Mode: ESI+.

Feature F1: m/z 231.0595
{"msms": {"88.022": [195, "C3H6NS+"], "144.044": [1000, "C9H6NO+ loss of C3H5NS"], "153.127": 42, "231.058": [102, "C12H11N2OS+ precursor"]}}
Result: C12H11N2OS+; most likely C12H10N2OS as [M+H]+. No structure assigned. (p = 0.88). RT 2326 s.

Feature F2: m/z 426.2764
{"msms": {"161.070": [53, "C9H9N2O+"], "175.087": [739, "C10H11N2O+"], "176.071": [56, "C10H10NO2+"], "177.066": [414, "C9H9N2O2+"], "234.185": [199, "C15H24NO+"], "248.200": 185, "250.217": [60, "C16H28NO+"], "316.225": 46, "317.697": 42, "349.251": [105, "C23H31N3+•"], "365.261": 42, "366.254": [59, "C23H32N3O+ loss of C2H4O2"], "380.269": [1000, "C24H34N3O+ loss of CH2O2"], "381.253": [361, "C24H33N2O2+ loss of CH3NO"], "391.237": 70, "394.247": 74, "408.264": [786, "C25H34N3O2+ loss of H2O"], "409.249": [814, "C25H33N2O3+ loss of NH3"], "426.276": [156, "C25H36N3O3+ precursor"]}}
Result: The ion is C25H36N3O3+. (p = 1.00). RT 2329 s.

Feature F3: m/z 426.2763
{"msms": {"161.070": 46, "175.087": [962, "C10H11N2O+"], "177.066": [465, "C9H9N2O2+"], "206.190": [52, "C14H24N+"], "234.184": 207, "248.201": [226, "C16H26NO+"], "250.217": [100, "C16H28NO+"], "316.227": [42, "C20H30NO2+"], "349.251": 103, "365.258": 53, "366.252": 65, "380.269": [1000, "C24H34N3O+ loss of CH2O2"], "381.253": 296, "391.238": [95, "C25H31N2O2+ loss of H2O + NH3"], "394.249": [65, "C24H32N3O2+ loss of CH4O"], "408.265": [794, "C25H34N3O2+ loss of H2O"], "409.249": [708, "C25H33N2O3+ loss of NH3"], "426.275": [110, "C25H36N3O3+ precursor"]}}
Result: The ion is C25H36N3O3+. (p = 1.00). RT 2331 s.

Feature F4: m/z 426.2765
{"msms": {"161.071": [71, "C9H9N2O+"], "175.087": [775, "C10H11N2O+"], "176.071": [44, "C10H10NO2+"], "177.066": [415, "C9H9N2O2+"], "234.185": [202, "C15H24NO+"], "248.201": [195, "C16H26NO+"], "250.216": [79, "C16H28NO+"], "349.251": 91, "366.254": [80, "C23H32N3O+ loss of C2H4O2"], "380.269": [1000, "C24H34N3O+ loss of CH2O2"], "381.254": [251, "C24H33N2O2+ loss of CH3NO"], "391.236": 71, "394.250": [74, "C24H32N3O2+ loss of CH4O"], "408.264": [722, "C25H34N3O2+ loss of H2O"], "409.249": [833, "C25H33N2O3+ loss of NH3"], "426.276": [118, "C25H36N3O3+ precursor"]}}
Result: The ion is C25H36N3O3+. (p = 1.00). RT 2332 s.

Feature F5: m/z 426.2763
{"msms": {"161.071": [54, "C9H9N2O+"], "175.087": [897, "C10H11N2O+"], "177.066": [428, "C9H9N2O2+"], "234.186": [229, "C15H24NO+"], "248.201": [202, "C16H26NO+"], "250.217": [75, "C16H28NO+"], "348.246": 48, "349.251": [103, "C23H31N3+•"], "365.257": 49, "366.254": [47, "C23H32N3O+ loss of C2H4O2"], "376.240": 42, "377.222": [59, "C24H29N2O2+ loss of CH7NO"], "380.269": [1000, "C24H34N3O+ loss of CH2O2"], "381.253": [306, "C24H33N2O2+ loss of CH3NO"], "391.237": 123, "394.250": [79, "C24H32N3O2+ loss of CH4O"], "408.265": [849, "C25H34N3O2+ loss of H2O"], "409.248": [885, "C25H33N2O3+ loss of NH3"], "409.302": 48, "426.277": [117, "C25H36N3O3+ precursor"]}}
Result: The ion is C25H36N3O3+. (p = 1.00). RT 2334 s.

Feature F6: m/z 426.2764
{"msms": {"161.071": [48, "C9H9N2O+"], "175.086": [831, "C10H11N2O+"], "177.066": [415, "C9H9N2O2+"], "234.185": [249, "C15H24NO+"], "248.200": [223, "C16H26NO+"], "250.217": [91, "C16H28NO+"], "316.228": [48, "C20H30NO2+"], "349.254": 100, "366.254": [55, "C23H32N3O+ loss of C2H4O2"], "376.237": 53, "380.269": [1000, "C24H34N3O+ loss of CH2O2"], "381.253": [311, "C24H33N2O2+ loss of CH3NO"], "391.238": [82, "C25H31N2O2+ loss of H2O + NH3"], "394.250": [101, "C24H32N3O2+ loss of CH4O"], "408.265": [815, "C25H34N3O2+ loss of H2O"], "409.249": [773, "C25H33N2O3+ loss of NH3"], "426.278": [115, "C25H36N3O3+ precursor"]}}
Result: The ion is C25H36N3O3+. (p = 1.00). RT 2335 s.

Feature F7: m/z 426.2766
{"msms": {"161.071": [52, "C9H9N2O+"], "175.087": [822, "C10H11N2O+"], "177.066": [358, "C9H9N2O2+"], "234.186": [210, "C15H24NO+"], "248.201": [221, "C16H26NO+"], "250.217": [88, "C16H28NO+"], "316.227": [40, "C20H30NO2+"], "349.253": 103, "366.255": [60, "C23H32N3O+ loss of C2H4O2"], "380.269": [1000, "C24H34N3O+ loss of CH2O2"], "381.253": [291, "C24H33N2O2+ loss of CH3NO"], "391.238": [71, "C25H31N2O2+ loss of H2O + NH3"], "394.249": [87, "C24H32N3O2+ loss of CH4O"], "408.265": [759, "C25H34N3O2+ loss of H2O"], "409.249": [841, "C25H33N2O3+ loss of NH3"], "426.275": [79, "C25H36N3O3+ precursor"]}}
Result: The ion is C25H36N3O3+. (p = 1.00). RT 2337 s.

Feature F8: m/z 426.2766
{"msms": {"161.071": [54, "C9H9N2O+"], "175.086": [773, "C10H11N2O+"], "177.066": [364, "C9H9N2O2+"], "234.185": [205, "C15H24NO+"], "248.201": [212, "C16H26NO+"], "250.216": [72, "C16H28NO+"], "349.251": 96, "366.254": [65, "C23H32N3O+ loss of C2H4O2"], "377.223": [44, "C24H29N2O2+ loss of CH7NO"], "380.269": [1000, "C24H34N3O+ loss of CH2O2"], "381.253": [309, "C24H33N2O2+ loss of CH3NO"], "391.237": 90, "394.251": 74, "408.264": [788, "C25H34N3O2+ loss of H2O"], "409.249": [809, "C25H33N2O3+ loss of NH3"], "426.277": [92, "C25H36N3O3+ precursor"]}}
Result: The ion is C25H36N3O3+. (p = 1.00). RT 2338 s.

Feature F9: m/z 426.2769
{"msms": {"161.071": [48, "C9H9N2O+"], "175.087": [868, "C10H11N2O+"], "177.066": [381, "C9H9N2O2+"], "234.185": [190, "C15H24NO+"], "248.201": [201, "C16H26NO+"], "250.217": [45, "C16H28NO+"], "349.252": 124, "366.254": [64, "C23H32N3O+ loss of C2H4O2"], "380.269": [1000, "C24H34N3O+ loss of CH2O2"], "381.253": 300, "391.240": [77, "C25H31N2O2+ loss of H2O + NH3"], "394.253": 81, "408.264": [750, "C25H34N3O2+ loss of H2O"], "409.249": [774, "C25H33N2O3+ loss of NH3"], "426.276": [138, "C25H36N3O3+ precursor"]}}
Result: The ion is C25H36N3O3+. (p = 1.00). RT 2340 s.

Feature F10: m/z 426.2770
{"msms": {"161.071": [51, "C9H9N2O+"], "175.087": [815, "C10H11N2O+"], "177.066": [392, "C9H9N2O2+"], "234.185": [242, "C15H24NO+"], "248.201": [226, "C16H26NO+"], "250.217": [96, "C16H28NO+"], "316.226": 44, "349.253": 143, "365.257": 43, "366.252": 72, "377.223": [40, "C24H29N2O2+ loss of CH7NO"], "380.269": [1000, "C24H34N3O+ loss of CH2O2"], "381.253": [309, "C24H33N2O2+ loss of CH3NO"], "391.238": [83, "C25H31N2O2+ loss of H2O + NH3"], "394.252": 80, "408.265": [820, "C25H34N3O2+ loss of H2O"], "409.248": [747, "C25H33N2O3+ loss of NH3"], "426.278": [89, "C25H36N3O3+ precursor"]}}
Result: The ion is C25H36N3O3+. (p = 1.00). RT 2341 s.

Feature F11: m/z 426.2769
{"msms": {"161.071": [52, "C9H9N2O+"], "175.087": [770, "C10H11N2O+"], "177.066": [419, "C9H9N2O2+"], "234.185": [208, "C15H24NO+"], "248.201": [202, "C16H26NO+"], "250.218": [73, "C16H28NO+"], "316.228": [42, "C20H30NO2+"], "349.252": 105, "366.253": [60, "C23H32N3O+ loss of C2H4O2"], "377.224": [44, "C24H29N2O2+ loss of CH7NO"], "380.269": [1000, "C24H34N3O+ loss of CH2O2"], "381.253": [315, "C24H33N2O2+ loss of CH3NO"], "391.238": [98, "C25H31N2O2+ loss of H2O + NH3"], "394.250": [89, "C24H32N3O2+ loss of CH4O"], "408.265": [776, "C25H34N3O2+ loss of H2O"], "409.248": [759, "C25H33N2O3+ loss of NH3"], "426.276": [114, "C25H36N3O3+ precursor"]}}
Result: The ion is C25H36N3O3+. (p = 1.00). RT 2343 s.

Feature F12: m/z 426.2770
{"msms": {"161.071": [55, "C9H9N2O+"], "175.086": [760, "C10H11N2O+"], "177.066": [363, "C9H9N2O2+"], "234.185": [196, "C15H24NO+"], "248.201": [207, "C16H26NO+"], "250.216": [81, "C16H28NO+"], "349.252": 102, "366.254": [49, "C23H32N3O+ loss of C2H4O2"], "380.269": [1000, "C24H34N3O+ loss of CH2O2"], "381.253": [309, "C24H33N2O2+ loss of CH3NO"], "391.237": [70, "C25H31N2O2+ loss of H2O + NH3"], "394.250": [87, "C24H32N3O2+ loss of CH4O"], "408.264": [760, "C25H34N3O2+ loss of H2O"], "409.248": [784, "C25H33N2O3+ loss of NH3"], "426.276": [132, "C25H36N3O3+ precursor"]}}
Result: The ion is C25H36N3O3+. (p = 1.00). RT 2344 s.

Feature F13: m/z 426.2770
{"msms": {"161.071": [78, "C9H9N2O+"], "175.087": [861, "C10H11N2O+"], "177.066": [409, "C9H9N2O2+"], "234.185": [211, "C15H24NO+"], "248.201": [193, "C16H26NO+"], "250.215": 78, "349.253": 114, "365.257": 42, "366.254": [72, "C23H32N3O+ loss of C2H4O2"], "377.222": [44, "C24H29N2O2+ loss of CH7NO"], "380.269": [1000, "C24H34N3O+ loss of CH2O2"], "381.253": 331, "391.238": [85, "C25H31N2O2+ loss of H2O + NH3"], "394.252": 93, "408.264": [820, "C25H34N3O2+ loss of H2O"], "409.248": [858, "C25H33N2O3+ loss of NH3"], "426.276": [109, "C25H36N3O3+ precursor"]}}
Result: The ion is C25H36N3O3+. (p = 1.00). RT 2346 s.

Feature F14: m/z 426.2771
{"msms": {"161.071": [44, "C9H9N2O+"], "175.087": [790, "C10H11N2O+"], "177.066": [369, "C9H9N2O2+"], "234.185": [196, "C15H24NO+"], "248.201": [229, "C16H26NO+"], "250.217": [60, "C16H28NO+"], "349.252": 110, "366.254": [58, "C23H32N3O+ loss of C2H4O2"], "380.269": [1000, "C24H34N3O+ loss of CH2O2"], "381.253": [301, "C24H33N2O2+ loss of CH3NO"], "391.237": 66, "394.250": [77, "C24H32N3O2+ loss of CH4O"], "408.264": [745, "C25H34N3O2+ loss of H2O"], "409.249": [789, "C25H33N2O3+ loss of NH3"], "426.275": [116, "C25H36N3O3+ precursor"]}}
Result: The ion is C25H36N3O3+. (p = 1.00). RT 2347 s.

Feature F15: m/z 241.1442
{"msms": {"55.055": [170, "C4H7+"], "83.086": [258, "C6H11+"], "97.102": [362, "C7H13+"], "99.044": [150, "C5H7O2+"], "107.086": [470, "C8H11+"], "117.055": [190, "C5H9O3+"], "125.096": [590, "C8H13O+"], "127.039": [129, "C6H7O3+"], "141.055": [108, "C7H9O3+"], "143.034": [243, "C6H7O4+ loss of C7H14"], "153.055": [269, "C8H9O3+ loss of C5H12O"], "171.065": [267, "C8H11O4+ loss of C5H10"], "187.111": 84, "204.765": 64, "205.123": [86, "C13H17O2+ loss of 2 H2O"], "223.133": [206, "C13H19O3+ loss of H2O"], "241.143": [1000, "C13H21O4+ precursor"]}}
Result: The ion is C13H21O4+. (p = 0.99). RT 2348 s.

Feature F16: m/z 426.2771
{"msms": {"175.086": [757, "C10H11N2O+"], "177.066": [421, "C9H9N2O2+"], "234.185": [233, "C15H24NO+"], "248.200": [201, "C16H26NO+"], "250.216": [92, "C16H28NO+"], "316.226": 59, "349.252": 103, "366.254": [65, "C23H32N3O+ loss of C2H4O2"], "376.237": 49, "377.222": [45, "C24H29N2O2+ loss of CH7NO"], "380.269": [1000, "C24H34N3O+ loss of CH2O2"], "381.253": [327, "C24H33N2O2+ loss of CH3NO"], "391.238": [71, "C25H31N2O2+ loss of H2O + NH3"], "394.251": 94, "408.264": [809, "C25H34N3O2+ loss of H2O"], "409.248": [795, "C25H33N2O3+ loss of NH3"], "426.276": [122, "C25H36N3O3+ precursor"]}}
Result: The ion is C25H36N3O3+. (p = 1.00). RT 2349 s.

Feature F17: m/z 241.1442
{"msms": {"55.055": [176, "C4H7+"], "59.036": 57, "66.983": 56, "71.050": [56, "C4H7O+"], "73.883": 61, "81.071": [86, "C6H9+"], "83.086": [285, "C6H11+"], "97.102": [432, "C7H13+"], "99.044": [116, "C5H7O2+"], "107.086": [491, "C8H11+"], "108.883": 64, "109.064": [72, "C7H9O+"], "117.055": [179, "C5H9O3+"], "125.096": [633, "C8H13O+"], "141.055": [77, "C7H9O3+"], "143.034": [280, "C6H7O4+ loss of C7H14"], "153.055": [301, "C8H9O3+ loss of C5H12O"], "171.065": [253, "C8H11O4+ loss of C5H10"], "187.113": 76, "205.123": [113, "C13H17O2+ loss of 2 H2O"], "223.132": [209, "C13H19O3+ loss of H2O"], "241.143": [1000, "C13H21O4+ precursor"]}}
Result: The ion is C13H21O4+. (p = 0.99). RT 2349 s.

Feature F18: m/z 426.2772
{"msms": {"161.071": [68, "C9H9N2O+"], "175.087": [849, "C10H11N2O+"], "177.066": [386, "C9H9N2O2+"], "234.185": [217, "C15H24NO+"], "248.201": [233, "C16H26NO+"], "250.216": [78, "C16H28NO+"], "349.253": 79, "366.253": 62, "380.269": [1000, "C24H34N3O+ loss of CH2O2"], "381.253": [293, "C24H33N2O2+ loss of CH3NO"], "391.238": [80, "C25H31N2O2+ loss of H2O + NH3"], "394.253": 70, "408.265": [772, "C25H34N3O2+ loss of H2O"], "409.248": [735, "C25H33N2O3+ loss of NH3"], "426.277": [102, "C25H36N3O3+ precursor"]}}
Result: The ion is C25H36N3O3+. (p = 1.00). RT 2350 s.

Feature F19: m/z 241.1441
{"msms": {"55.055": [225, "C4H7+"], "69.035": 56, "69.071": [59, "C5H9+"], "83.086": [327, "C6H11+"], "91.878": 60, "97.102": [426, "C7H13+"], "99.045": [114, "C5H7O2+"], "104.115": 56, "107.086": [564, "C8H11+"], "109.116": 55, "117.055": [65, "C5H9O3+"], "125.096": [609, "C8H13O+"], "127.039": [108, "C6H7O3+"], "141.054": [73, "C7H9O3+"], "143.034": [391, "C6H7O4+ loss of C7H14"], "153.054": [275, "C8H9O3+ loss of C5H12O"], "161.096": [63, "C11H13O+ loss of C2H8O3"], "167.988": 61, "171.065": [261, "C8H11O4+ loss of C5H10"], "187.111": 62, "223.132": 117, "241.144": [1000, "C13H21O4+ precursor"]}}
Result: The ion is C13H21O4+. (p = 0.99). RT 2351 s.

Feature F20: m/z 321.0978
{"msms": {"73.939": 69, "119.835": 78, "166.166": 68, "201.190": 72, "233.081": [550, "C13H13O4+ loss of C3H4O3"], "243.065": [155, "C14H11O4+ loss of C2H6O3"], "261.075": [1000, "C14H13O5+ loss of C2H4O2"], "271.034": 78}}
Result: C16H17O7+; most likely C16H16O7 as [M+H]+. No structure assigned. (p = 0.96). RT 2351 s.

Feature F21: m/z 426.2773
{"msms": {"161.071": [44, "C9H9N2O+"], "175.087": [798, "C10H11N2O+"], "177.066": [373, "C9H9N2O2+"], "234.185": [225, "C15H24NO+"], "248.201": [248, "C16H26NO+"], "250.215": 76, "349.253": 111, "366.254": [67, "C23H32N3O+ loss of C2H4O2"], "377.222": [41, "C24H29N2O2+ loss of CH7NO"], "380.269": [1000, "C24H34N3O+ loss of CH2O2"], "381.253": [293, "C24H33N2O2+ loss of CH3NO"], "391.237": 84, "394.251": 72, "408.265": [746, "C25H34N3O2+ loss of H2O"], "409.248": [767, "C25H33N2O3+ loss of NH3"], "426.276": [113, "C25H36N3O3+ precursor"]}}
Result: The ion is C25H36N3O3+. (p = 1.00). RT 2352 s.

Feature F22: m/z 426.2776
{"msms": {"161.071": [63, "C9H9N2O+"], "175.087": [790, "C10H11N2O+"], "177.066": [425, "C9H9N2O2+"], "234.185": [209, "C15H24NO+"], "248.201": [237, "C16H26NO+"], "250.217": [67, "C16H28NO+"], "316.226": 41, "349.252": 79, "366.254": [48, "C23H32N3O+ loss of C2H4O2"], "380.269": [1000, "C24H34N3O+ loss of CH2O2"], "381.253": [285, "C24H33N2O2+ loss of CH3NO"], "391.240": 64, "394.250": [75, "C24H32N3O2+ loss of CH4O"], "408.265": [796, "C25H34N3O2+ loss of H2O"], "409.249": [767, "C25H33N2O3+ loss of NH3"], "426.277": [95, "C25H36N3O3+ precursor"]}}
Result: The ion is C25H36N3O3+. (p = 1.00). RT 2353 s.

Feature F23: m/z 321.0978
{"msms": {"187.975": 51, "222.199": 47, "233.081": [494, "C13H13O4+ loss of C3H4O3"], "243.065": [197, "C14H11O4+ loss of C2H6O3"], "261.075": [1000, "C14H13O5+ loss of C2H4O2"]}}
Result: C16H17O7+; most likely C16H16O7 as [M+H]+. No structure assigned. (p = 0.97). RT 2354 s.

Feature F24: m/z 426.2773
{"msms": {"161.071": [78, "C9H9N2O+"], "175.087": [798, "C10H11N2O+"], "177.066": [417, "C9H9N2O2+"], "234.185": [173, "C15H24NO+"], "248.201": [209, "C16H26NO+"], "250.215": 70, "316.226": 40, "349.252": 93, "366.256": 63, "380.269": [1000, "C24H34N3O+ loss of CH2O2"], "381.253": [325, "C24H33N2O2+ loss of CH3NO"], "391.238": [96, "C25H31N2O2+ loss of H2O + NH3"], "394.249": [95, "C24H32N3O2+ loss of CH4O"], "408.265": [731, "C25H34N3O2+ loss of H2O"], "409.248": [753, "C25H33N2O3+ loss of NH3"], "426.276": [107, "C25H36N3O3+ precursor"]}}
Result: The ion is C25H36N3O3+. (p = 1.00). RT 2355 s.

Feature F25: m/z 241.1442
{"msms": {"55.055": [209, "C4H7+"], "83.086": [325, "C6H11+"], "91.876": 60, "97.102": [319, "C7H13+"], "99.045": [130, "C5H7O2+"], "107.086": [439, "C8H11+"], "117.055": [149, "C5H9O3+"], "125.096": [372, "C8H13O+"], "141.055": [72, "C7H9O3+"], "143.034": [259, "C6H7O4+ loss of C7H14"], "153.055": [270, "C8H9O3+ loss of C5H12O"], "171.065": [252, "C8H11O4+ loss of C5H10"], "187.113": [114, "C13H15O+ loss of 3 H2O"], "205.122": [114, "C13H17O2+ loss of 2 H2O"], "223.133": [197, "C13H19O3+ loss of H2O"], "241.143": [1000, "C13H21O4+ precursor"]}}
Result: The ion is C13H21O4+. (p = 0.99). RT 2355 s.

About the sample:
Organism or sample type: Streptomyces coelicolor
MS platform: Diones UltiMate 3000
Preparation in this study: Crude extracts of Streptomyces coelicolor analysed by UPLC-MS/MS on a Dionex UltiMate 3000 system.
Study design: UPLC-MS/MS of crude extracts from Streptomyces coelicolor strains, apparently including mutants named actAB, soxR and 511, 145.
Project: Streptomyces data August 2019
